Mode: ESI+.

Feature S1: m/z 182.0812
91.0547 9 C7H7+
95.0495 3 C6H7O+
119.0493 25 C8H7O+
123.0442 44 C7H7O2+
136.0757 100 C8H10NO+
147.0441 19 C9H7O2+
154.0498 24
159.0130 3
165.0546 35 C9H9O3+
182.0812 3 precursor
ID: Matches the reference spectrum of Tyrosine. Formula C9H11NO3, ion [M+H]+, structure NC(Cc1ccc(O)cc1)C(=O)O. No standard was run, so an isomer is possible. Observed at 0.3 min.

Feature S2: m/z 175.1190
60.0563 41
70.0657 100 C4H8N+
72.0814 8 C4H10N+
84.0449 4
111.0557 2
112.0760 27
112.0869 4 C5H10N3+
115.0869 6
116.0708 38 C5H10NO2+ (*CCCC(N)C(=O)O)
129.1023 3
130.0499 3
130.0975 13 C5H12N3O+
157.0608 2
158.0928 9 C6H12N3O2+
175.1194 29 precursor
ID: [M+H]+ of Arginine (C6H14N4O2); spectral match. N=C(N)NCCCC(N)C(=O)O Regioisomers cannot be ruled out by MS2. Observed at 0.3 min.

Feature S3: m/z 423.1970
69.0341 6 C4H5O+
69.0703 6 C5H9+
70.0657 4 C4H8N+
81.0340 11 C5H5O+
82.0656 5 C5H8N+
84.0449 9 C4H6NO+
84.0813 20 C5H10N+
85.0290 14 C4H5O2+
86.0969 46 C5H12N+
96.0448 12 C5H6NO+
97.0287 10 C5H5O2+
98.9846 14
110.0601 6 C6H8NO+
127.0389 8 C6H7O3+
128.0707 9 C6H10NO2+
128.1071 6 C7H14NO+
129.1022 5 C6H13N2O+
130.0497 10 C5H8NO3+
130.0861 5 C6H12NO2+
138.0547 4 C7H8NO2+
148.0604 9 C5H10NO4+
164.1070 52 C10H14NO+
168.1017 6 C9H14NO2+
194.1176 10 C11H16NO2+
196.1329 11 C11H18NO2+
212.1286 17 C11H18NO3+
225.1234 7 C11H17N2O3+
226.0704 12
230.1386 31 C11H20NO4+
261.1440 8
321.1439 6
339.1549 100 C16H23N2O6+
351.1552 9 C17H23N2O6+
369.1665 18 C17H25N2O7+
387.1764 27 C17H27N2O8+
405.1856 7
ID: Likely formula C17H30N2O10 ([M+H]+, ion C17H31N2O10+). Observed at 0.3 min.
Structure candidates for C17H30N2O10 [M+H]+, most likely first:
0.14 N-Fructosyl isoleucylglutamate, CCC(C)C(NCC1(O)OCC(O)C(O)C1O)C(=O)NC(CCC(=O)O)C(=O)O
0.10 CC(C)CC(NCC(=O)C(O)C(O)C(O)CO)C(=O)NC(CCC(=O)O)C(=O)O (in silico)
0.76 something else

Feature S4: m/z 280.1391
55.0549 3 C4H7+
69.0341 8
70.0657 3 C4H8N+
72.0814 55 C4H10N+
81.0340 2
84.0813 24 C5H10N+
85.0289 8 C4H5O2+
86.0969 6 C5H12N+
87.0320 5
97.0288 13 C5H5O2+
99.0445 4
102.0917 11 C5H12NO+
112.0397 4
114.0916 8 C6H12NO+
118.0865 34 C5H12NO2+
127.0391 14
129.1024 3
130.0863 28 C6H12NO2+
143.0578 9
145.0497 4
150.0913 6 C9H12NO+
154.0862 4 C8H12NO2+
156.1017 2 C8H14NO2+
161.0683 9
180.1021 4
196.0968 8 C10H14NO3+
198.1125 28 C10H16NO3+
216.1230 100 C10H18NO4+
234.1336 14 C10H20NO5+
244.1179 69 C11H18NO5+
262.1283 82 C11H20NO6+
ID: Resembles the [M+H]+ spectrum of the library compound (CC(C)(C)C(N)C(=O)OCC(=O)C(O)C(O)C(O)CO, m/z 294.1547); the precursor differs by -CH2. That gives C11H21NO7 ([M+H]+). Likely change: one CH2 fewer (demethylated form or lower homolog). The scaffold is a hypothesis. Observed at 0.3 min.

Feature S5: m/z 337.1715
60.0563 26
70.0658 100 C4H8N+
72.0814 14 C4H10N+
84.0813 9 C5H10N+
87.0796 2
96.0449 3
97.0765 4 C5H9N2+
112.0763 5 C6H10NO+
112.0872 33 C5H10N3+
114.0552 8 C5H8NO2+
114.0918 11
114.1029 27 C5H12N3+
116.0709 14 C5H10NO2+
128.0707 9 C6H10NO2+
130.0975 16 C5H12N3O+
131.1294 6 C5H15N4+
150.0914 6 C9H12NO+
154.0859 3
158.0928 13 C6H12N3O2+
173.1397 14 C7H17N4O+
175.1192 29 C6H15N4O2+
180.1018 3
198.1124 12 C10H16NO3+
209.1412 2
214.1074 4 C10H16NO4+
216.1228 6 C10H18NO4+
217.1295 5 C8H17N4O3+
224.1043 3
232.1180 7 C10H18NO5+
242.1021 13 C11H16NO5+
253.1181 11
257.1607 19 C11H21N4O3+
260.1128 10 C11H18NO6+
301.1477 2
319.1607 10
337.1715 82 precursor
ID: Likely formula C12H24N4O7 ([M+H]+, ion C12H25N4O7+). Observed at 0.3 min.
Structure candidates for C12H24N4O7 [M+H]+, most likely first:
0.22 N2-Fructopyranosylarginine, N=C(N)NCCCC(NCC1(O)OCC(O)C(O)C1O)C(=O)O
0.09 NC(N)=NCCCC(NCC(=O)C(O)C(O)C(O)CO)C(=O)O
0.05 NC(N)=NCCCC(NC1C(O)OC(CO)C(O)C1O)C(=O)O
0.64 something else

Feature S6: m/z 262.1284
55.0550 4
69.0341 10 C4H5O+
70.0658 4 C4H8N+
72.0814 69 C4H10N+
82.0657 3
84.0450 3
84.0813 43 C5H10N+
85.0289 11 C4H5O2+
86.0970 9 C5H12N+
87.0320 11
87.1003 3
97.0288 20 C5H5O2+
99.0445 5 C5H7O2+
102.0917 13 C5H12NO+
112.0396 10 C5H6NO2+
114.0916 9 C6H12NO+
118.0865 28 C5H12NO2+
126.0916 3
127.0391 17 C6H7O3+
128.0708 6 C6H10NO2+
129.1026 3
130.0864 26 C6H12NO2+
143.0578 14
145.0496 4
150.0914 9 C9H12NO+
154.0863 5 C8H12NO2+
156.1020 3
161.0683 14
168.1018 3
180.1021 5 C10H14NO2+
196.0969 10 C10H14NO3+
198.1125 39 C10H16NO3+
216.1230 100 C10H18NO4+
234.1335 9 C10H20NO5+
244.1178 61 C11H18NO5+
262.1278 35 precursor
ID: The ion is C11H20NO6+. Observed at 0.3 min.

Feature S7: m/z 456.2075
57.0341 2
61.0289 3
69.0344 10 C4H5O+
70.0657 4 C4H8N+
81.0338 6 C5H5O+
84.0814 7 C5H10N+
85.0289 27 C4H5O2+
86.0970 27 C5H12N+
87.0444 4
88.0398 22 C3H6NO2+
91.0393 2
97.0288 14 C5H5O2+
98.0965 4
99.0443 4
110.0717 3
120.0805 3
127.0391 15 C6H7O3+
132.1020 27 C6H14NO2+
143.0576 5
144.1020 17 C7H14NO2+
145.0494 7 C6H9O4+
161.0680 4
164.1070 7 C10H14NO+
168.1012 2
210.1122 20 C11H16NO3+
212.1283 13 C11H18NO3+
224.1893 4
230.1389 50 C11H20NO4+
248.1489 9 C11H22NO5+
258.1336 49 C12H20NO5+
275.1369 3
276.0907 3
276.1440 100 C12H22NO6+
276.1787 3
392.1896 6
438.1964 6 C18H32NO11+
ID: The ion is C18H34NO12+. Observed at 0.3 min.

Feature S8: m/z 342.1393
60.0450 3
69.0341 7 C4H5O+
72.0450 4
81.0340 4 C5H5O+
84.0449 7 C4H6NO+
85.0289 12 C4H5O2+
96.0449 7 C5H6NO+
97.0288 14 C5H5O2+
98.0603 3
99.0445 4
110.0603 3
115.0392 3
126.0551 5 C6H8NO2+
127.0391 9 C6H7O3+
138.0550 5 C7H8NO2+
144.0656 18 C6H10NO3+
145.0496 4
156.0655 7 C7H10NO3+
162.0761 31 C6H12NO4+
168.0656 3
174.0761 26 C7H12NO4+
180.0866 4
186.0761 11 C8H12NO4+
192.0864 3
198.0761 3
204.0864 6 C8H14NO5+
216.0867 3
228.0864 4
240.0865 14 C11H14NO5+
246.0968 4
264.1075 3
270.0971 5 C12H16NO6+
288.1076 37 C12H18NO7+
306.1181 100 C12H20NO8+
324.1287 49 C12H22NO9+
342.1393 6 precursor
ID: Likely formula C12H23NO10 ([M+H]+, ion C12H24NO10+). Observed at 0.2 min.

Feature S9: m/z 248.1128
56.0502 10 C3H6N+
58.0659 9 C3H8N+
69.0341 16 C4H5O+
70.0658 10 C4H8N+
72.0814 6 C4H10N+
84.0451 6 C4H6NO+
84.0813 21 C5H10N+
85.0290 15 C4H5O2+
86.0607 5 C4H8NO+
86.0970 24 C5H12N+
87.0321 10
87.1001 7
88.0762 22 C4H10NO+
97.0289 47 C5H5O2+
98.0604 6 C5H8NO+
98.0969 11 C6H12N+
99.0446 8 C5H7O2+
104.0710 44 C4H10NO2+
112.0397 16 C5H6NO2+
116.0709 26 C5H10NO2+
122.0602 16 C7H8NO+
126.0551 15 C6H8NO2+
127.0391 20 C6H7O3+
129.1024 5
140.0707 11 C7H10NO2+
143.0577 30
152.0705 7 C8H10NO2+
161.0684 11
170.0811 31 C8H12NO3+
182.0814 30 C9H12NO3+
184.0972 7 C9H14NO3+
188.0919 12 C8H14NO4+
202.1076 14 C9H16NO4+
230.1021 100 C10H16NO5+
230.1384 52
248.1137 20 precursor
ID: The ion is C10H18NO6+. Observed at 0.3 min.
Structure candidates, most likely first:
0.30 Linamarin, CC(C)(C#N)OC1OC(CO)C(O)C(O)C1O as [M+H]+
0.18 CCC(NC(C=O)C(O)C(O)C(O)CO)C(=O)O as [M+H-H2O]+
0.05 CC(C)(NCC(=O)C(O)C(O)C(O)CO)C(=O)O as [M+H-H2O]+ (in silico)
0.47 something else

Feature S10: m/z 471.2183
70.0656 10 C4H8N+
81.0340 26 C5H5O+
84.0813 100 C5H10N+
85.0286 9 C4H5O2+
86.0967 12 C5H12N+
98.0967 21 C6H12N+
110.0600 10 C6H8NO+
111.0442 21 C6H7O2+
128.0706 34 C6H10NO2+
130.0860 21 C6H12NO2+
142.0866 12 C7H12NO2+
156.1023 13 C8H14NO2+
164.1071 53 C10H14NO+
168.1019 14 C9H14NO2+
180.1013 9 C10H14NO2+
194.1175 31 C11H16NO2+
200.1272 13
210.1120 11 C11H16NO3+
212.1281 89 C11H18NO3+
225.1232 37 C11H17N2O3+
228.1234 25 C11H18NO4+
230.1387 55 C11H20NO4+
246.1335 60 C11H20NO5+
256.1177 17 C12H18NO5+
272.1121 18
273.1448 15 C12H21N2O5+
274.1287 25 C12H20NO6+
290.1228 21
291.1548 11 C12H23N2O6+
307.1639 10
369.1652 14 C17H25N2O7+
387.1741 11
417.1853 17
435.1952 29
453.2077 24 C18H33N2O11+
471.2194 27 precursor
ID: Likely formula C18H34N2O12 ([M+H]+, ion C18H35N2O12+). Observed at 0.3 min.
Structure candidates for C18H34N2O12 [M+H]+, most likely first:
0.44 O=C(O)C(CCCCNCC(=O)C(O)C(O)C(O)CO)NCC(=O)C(O)C(O)C(O)CO
0.11 NC(CCCCNCC(=O)C(O)C(OC1OC(CO)C(O)C(O)C1O)C(O)CO)C(=O)O
0.07 NC(CCCCNCC1(O)OCC(O)C(OC2OC(CO)C(O)C(O)C2O)C1O)C(=O)O
0.38 something else

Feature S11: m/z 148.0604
56.0502 3 C3H6N+
84.0449 100 C4H6NO+
85.0289 2 C4H5O2+
88.0398 3
102.0553 25 C4H8NO2+
130.0499 14 C5H8NO3+
148.0603 3 precursor
ID: Putatively glutamic acid (C5H9NO4, [M+H]+): NC(CCC(=O)O)C(=O)O. Observed at 0.3 min.

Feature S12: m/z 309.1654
81.0340 16 C5H5O+
82.0657 9 C5H8N+
84.0813 100 C5H10N+
85.0290 3 C4H5O2+
86.0969 11 C5H12N+
96.0448 6 C5H6NO+
97.0288 4 C5H5O2+
98.0605 3 C5H8NO+
98.0968 3 C6H12N+
110.0604 10 C6H8NO+
111.0443 9 C6H7O2+
127.0390 3 C6H7O3+
128.0707 58 C6H10NO2+
130.0499 4
130.0863 35 C6H12NO2+
142.0862 3 C7H12NO2+
144.0655 3 C6H10NO3+
146.0815 3 C6H12NO3+
147.1127 10 C6H15N2O2+
164.1066 6 C10H14NO+
180.1019 3 C10H14NO2+
194.1176 4 C11H16NO2+
208.0606 3
208.0964 3 C11H14NO3+
212.1280 8 C11H18NO3+
225.0874 4
225.1232 47 C11H17N2O3+
228.1230 3 C11H18NO4+
238.1069 3
255.1334 4
256.1176 6
273.1088 3
273.1437 22
274.1281 6
291.1547 9 C12H23N2O6+
309.1654 8 precursor
ID: Tentative: fructosyl-lysine (C12H24N2O7, [M+H]+), NC(CCCCNCC(=O)C(O)C(O)C(O)CO)C(=O)O, or a close isomer. Observed at 0.2 min.

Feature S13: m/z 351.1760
69.0341 5 C4H5O+
70.0658 6 C4H8N+
72.0814 16 C4H10N+
81.0341 8 C5H5O+
84.0814 36 C5H10N+
85.0290 3
86.0970 22 C5H12N+
96.0450 5 C5H6NO+
97.0288 3
110.0604 3
112.0761 5 C6H10NO+
122.0603 4 C7H8NO+
126.0915 24 C7H12NO+
127.0391 4
128.0708 7 C6H10NO2+
128.1073 3
150.0915 18 C9H12NO+
154.0499 6 C7H8NO3+
164.1070 18 C10H14NO+
168.0657 6 C8H10NO3+
170.0813 3
180.1021 4
182.1174 3
189.1233 14 C8H17N2O3+
198.1121 5 C10H16NO3+
212.1283 4 C11H18NO3+
216.1229 8 C10H18NO4+
221.1286 8 C12H17N2O2+
223.1443 4
230.1390 8 C11H20NO4+
249.1225 3
267.1339 100 C13H19N2O4+
279.1332 4
297.1443 18 C14H21N2O5+
315.1550 19 C14H23N2O6+
333.1658 7 C14H25N2O7+
ID: Likely formula C14H26N2O8 ([M+H]+, ion C14H27N2O8+). Observed at 0.3 min.
Structure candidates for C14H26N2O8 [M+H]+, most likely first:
0.12 CC(=O)NC(CCCCNCC(=O)C(O)C(O)C(O)CO)C(=O)O (in silico)
0.05 CC(=O)NC(CCCCNCC1(O)OCC(O)C(O)C1O)C(=O)O
0.83 something else

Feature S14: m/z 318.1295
69.0341 6 C4H5O+
70.0657 31 C4H8N+
71.0691 7
72.0814 15 C4H10N+
81.0340 32 C5H5O+
81.0452 7 C4H5N2+
83.0609 10 C4H7N2+
84.0450 6 C4H6NO+
84.0813 16 C5H10N+
85.0289 5 C4H5O2+
86.0970 27 C5H12N+
95.0608 59 C5H7N2+
96.0449 11 C5H6NO+
102.0550 4 C4H8NO2+
108.0562 7 C5H6N3+
109.0639 7
110.0715 35 C5H8N3+
111.0444 6 C6H7O2+
111.0550 5 C5H7N2O+
112.0874 9 C5H10N3+
122.0714 8 C6H8N3+
124.0867 10 C6H10N3+
126.0550 5 C6H8NO2+
129.1024 10 C6H13N2O+
130.0865 5 C6H12NO2+
154.0981 6 C7H12N3O+
156.0765 28 C6H10N3O2+
184.0581 5
190.0974 100 C10H12N3O+
194.0933 8 C9H12N3O2+
202.0975 10 C11H12N3O+
220.1080 19 C11H14N3O2+
238.1186 49 C11H16N3O3+
256.1293 13 C11H18N3O4+
282.1087 10 C12H16N3O5+
300.1186 5 C12H18N3O6+
ID: Likely formula C12H19N3O7 ([M+H]+, ion C12H20N3O7+). Observed at 0.3 min.
Structure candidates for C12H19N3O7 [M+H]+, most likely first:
0.20 <small>D</small>-Fructose-<small>L</small>-histidine, O=C(O)C(Cc1cnc[nH]1)NCC(=O)C(O)C(O)C(O)CO
0.12 N-(1-Deoxy-1-fructosyl)histidine, O=C(O)C(Cc1c[nH]cn1)NCC1(O)OC(CO)C(O)C1O
0.05 O=C(O)C(Cc1cnc[nH]1)NCC1(O)OCC(O)C(O)C1O
0.63 something else

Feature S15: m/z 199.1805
55.0550 3
69.0706 2
72.0450 7 C3H6NO+
74.0970 100 C4H12N+
83.0861 5 C6H11+
100.0761 31 C5H10NO+
117.1023 4
193.9475 3
194.9436 11
199.1807 22 precursor
ID: Likely formula C11H22N2O ([M+H]+, ion C11H23N2O+). Observed at 0.1 min.
Structure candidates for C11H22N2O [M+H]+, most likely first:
0.20 3-cyclohexyl-1,1-diethylurea, CCN(CC)C(=O)NC1CCCCC1
0.80 something else

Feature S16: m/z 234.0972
56.0502 23 C3H6N+
58.0658 4
60.0451 4
69.0341 12 C4H5O+
72.0814 11 C4H10N+
73.0290 4
74.0607 27 C3H8NO+
81.0341 4
84.0450 6 C4H6NO+
84.0813 17 C5H10N+
85.0290 12 C4H5O2+
86.0605 11 C4H8NO+
86.0970 7 C5H12N+
87.0320 15
90.0554 40 C3H8NO2+
97.0288 57 C5H5O2+
98.0604 6 C5H8NO+
99.0445 8 C5H7O2+
102.0553 62 C4H8NO2+
110.0605 5 C6H8NO+
112.0396 19 C5H6NO2+
122.0602 13 C7H8NO+
124.0758 5 C7H10NO+
126.0550 8 C6H8NO2+
127.0391 20 C6H7O3+
128.0707 5 C6H10NO2+
140.0708 6 C7H10NO2+
143.0578 40
152.0707 7 C8H10NO2+
161.0683 20
168.0655 17 C8H10NO3+
170.0811 40 C8H12NO3+
188.0917 63 C8H14NO4+
216.0866 100 C9H14NO5+
216.1216 20
234.0971 38 precursor
ID: The ion is C9H16NO6+. Observed at 0.3 min.

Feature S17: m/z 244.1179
55.0550 8 C4H7+
67.0549 7 C5H7+
69.0706 10 C5H9+
70.0658 100 C4H8N+
72.0814 51 C4H10N+
81.0341 10 C5H5O+
83.0499 7 C5H7O+
84.0450 29 C4H6NO+
84.0813 92 C5H10N+
86.0969 75 C5H12N+
97.0288 64 C5H5O2+
110.0714 11
112.0397 41 C5H6NO2+
112.0508 19
112.0761 10 C6H10NO+
126.0911 8 C7H12NO+
129.0788 18
129.1022 41
130.0503 9 C5H8NO3+
130.0862 10 C6H12NO2+
138.0552 7 C7H8NO2+
143.0578 40
147.0759 9
147.1125 10
150.0915 36 C9H12NO+
154.0865 12 C8H12NO2+
168.1020 12 C9H14NO2+
175.1197 8
180.0657 8 C9H10NO3+
180.1021 13 C10H14NO2+
196.0973 22 C10H14NO3+
198.0917 9
198.1124 83 C10H16NO3+
198.1472 18
222.2638 13
244.1180 66 precursor
ID: The ion is C11H18NO5+. Observed at 0.4 min.

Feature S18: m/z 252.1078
56.0502 12 C3H6N+
69.0342 8 C4H5O+
70.0658 9 C4H8N+
72.0814 14 C4H10N+
74.0607 16 C3H8NO+
81.0339 4 C5H5O+
84.0449 5 C4H6NO+
84.0813 19 C5H10N+
85.0290 7 C4H5O2+
86.0607 6 C4H8NO+
86.0969 15 C5H12N+
87.0320 3
90.0555 38 C3H8NO2+
97.0288 26 C5H5O2+
99.0446 7 C5H7O2+
102.0554 54 C4H8NO2+
110.0712 3
112.0396 6 C5H6NO2+
117.0551 6 C5H9O3+
122.0605 5 C7H8NO+
126.0550 4
127.0390 13 C6H7O3+
129.1024 11
130.0862 3
132.0653 4
136.0618 91
143.0577 21
152.0702 4
161.0688 10
168.0657 10 C8H10NO3+
170.0812 23 C8H12NO3+
188.0918 45 C8H14NO4+
206.1002 4
216.0867 100 C9H14NO5+
234.0973 81 C9H16NO6+
252.1069 4 precursor
ID: The ion is C9H18NO7+. This ion alone may not settle the call. Observed at 0.3 min.

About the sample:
Organisms in the study include: Botrytis cinerea, Bacillus subtilis
Acquired on: Q Exactive HF
Run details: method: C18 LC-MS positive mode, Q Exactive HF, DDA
Project: Botrytis-Bacillus - Interaction
